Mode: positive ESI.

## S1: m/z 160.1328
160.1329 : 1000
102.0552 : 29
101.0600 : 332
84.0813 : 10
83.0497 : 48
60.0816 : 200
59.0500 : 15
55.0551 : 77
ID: Composition C8H18NO2+; not identified further. tR 118 s.

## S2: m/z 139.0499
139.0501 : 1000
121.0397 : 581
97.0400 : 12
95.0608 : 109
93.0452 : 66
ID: Urocanic acid, C6H6N2O2, [M+H]+, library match (level 2). SMILES O=C(O)C=Cc1c[nH]cn1. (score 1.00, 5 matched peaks). tR 121 s.

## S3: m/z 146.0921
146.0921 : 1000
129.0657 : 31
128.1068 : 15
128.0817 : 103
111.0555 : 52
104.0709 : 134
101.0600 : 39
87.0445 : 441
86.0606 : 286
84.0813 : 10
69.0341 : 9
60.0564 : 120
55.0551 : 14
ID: C5H11N3O2, seen as [M+H]+. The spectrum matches 4-guanidinobutanoic acid, C(=O)(O)CCCNC(=N)N (MSI level 2). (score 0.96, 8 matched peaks). tR 121 s.

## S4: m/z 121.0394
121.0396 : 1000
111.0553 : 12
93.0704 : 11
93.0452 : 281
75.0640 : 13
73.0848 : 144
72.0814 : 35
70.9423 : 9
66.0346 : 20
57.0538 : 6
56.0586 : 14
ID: Best structure, with high confidence: Urocanic acid, O=C(O)C=Cc1cnc[nH]1 (C6H6N2O2, [M+H-H2O]+). tR 122 s.
Structure candidates for C6H6N2O2 [M+H-H2O]+, most likely first: 0.92 Urocanic acid, O=C(O)C=Cc1cnc[nH]1; 0.08 something else

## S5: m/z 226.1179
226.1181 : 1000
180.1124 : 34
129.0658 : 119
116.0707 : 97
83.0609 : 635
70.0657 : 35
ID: Composition C10H16N3O3+; not identified further. Class: Carboxylic acids and derivatives. tR 123 s.

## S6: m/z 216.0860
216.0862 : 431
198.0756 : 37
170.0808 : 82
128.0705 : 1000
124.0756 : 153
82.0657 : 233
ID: Composition C9H14NO5+; not identified further. tR 124 s.

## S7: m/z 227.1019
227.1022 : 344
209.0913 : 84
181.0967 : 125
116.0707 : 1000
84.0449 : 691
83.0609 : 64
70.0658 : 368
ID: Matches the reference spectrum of PyroGlu-Pro. Formula C10H14N2O4, ion [M+H]+, structure O=C(C1CCC(=O)N1)N1CCCC1C(=O)O. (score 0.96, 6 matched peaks). tR 124 s.

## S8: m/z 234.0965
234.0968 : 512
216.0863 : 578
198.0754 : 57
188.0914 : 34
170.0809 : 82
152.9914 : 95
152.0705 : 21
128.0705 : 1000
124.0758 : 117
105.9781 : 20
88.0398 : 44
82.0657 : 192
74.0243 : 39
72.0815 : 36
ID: Ion C9H16NO6+, likely [M+H]+ of C9H15NO6; structure open. tR 126 s.
Structure candidates for C9H15NO6 [M+H]+, most likely first: 0.35 2-[(1-carboxy-2-methylpropyl)amino]butanedioic acid, CC(C)C(NC(CC(=O)O)C(=O)O)C(=O)O; 0.08 2-[[(1S)-1-carboxyethyl]amino]hexanedioic acid, CC(NC(CCCC(=O)O)C(=O)O)C(=O)O; 0.57 something else

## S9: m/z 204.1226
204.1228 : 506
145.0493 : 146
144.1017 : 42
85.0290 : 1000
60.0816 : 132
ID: Composition C9H18NO4+; not identified further. Class: Carboxylic acids and derivatives. tR 129 s.

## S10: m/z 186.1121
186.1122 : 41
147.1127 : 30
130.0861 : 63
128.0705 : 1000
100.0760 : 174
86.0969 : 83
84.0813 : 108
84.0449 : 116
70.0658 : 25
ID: Composition C9H16NO3+; not identified further. tR 130 s.

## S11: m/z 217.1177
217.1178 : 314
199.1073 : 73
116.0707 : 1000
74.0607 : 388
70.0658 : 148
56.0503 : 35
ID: [M+H]+ of H-thr-pro-oh (C9H16N2O4); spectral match. CC(O)C(N)C(=O)N1CCCC1C(=O)O Stereochemistry is not determined. tR 134 s.

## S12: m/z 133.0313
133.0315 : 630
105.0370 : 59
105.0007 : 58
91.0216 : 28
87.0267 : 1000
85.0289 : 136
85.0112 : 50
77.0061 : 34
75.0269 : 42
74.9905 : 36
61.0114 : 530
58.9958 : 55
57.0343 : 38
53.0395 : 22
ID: Composition C5H9O2S+; not identified further. May be an in-source fragment. tR 135 s.

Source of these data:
Instrument: Q Exactive
Study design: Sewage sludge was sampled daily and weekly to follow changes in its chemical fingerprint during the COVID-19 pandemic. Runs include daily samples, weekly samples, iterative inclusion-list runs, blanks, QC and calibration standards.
Method: iterative inclusion list acquisition
Material: sewage sludge
Title: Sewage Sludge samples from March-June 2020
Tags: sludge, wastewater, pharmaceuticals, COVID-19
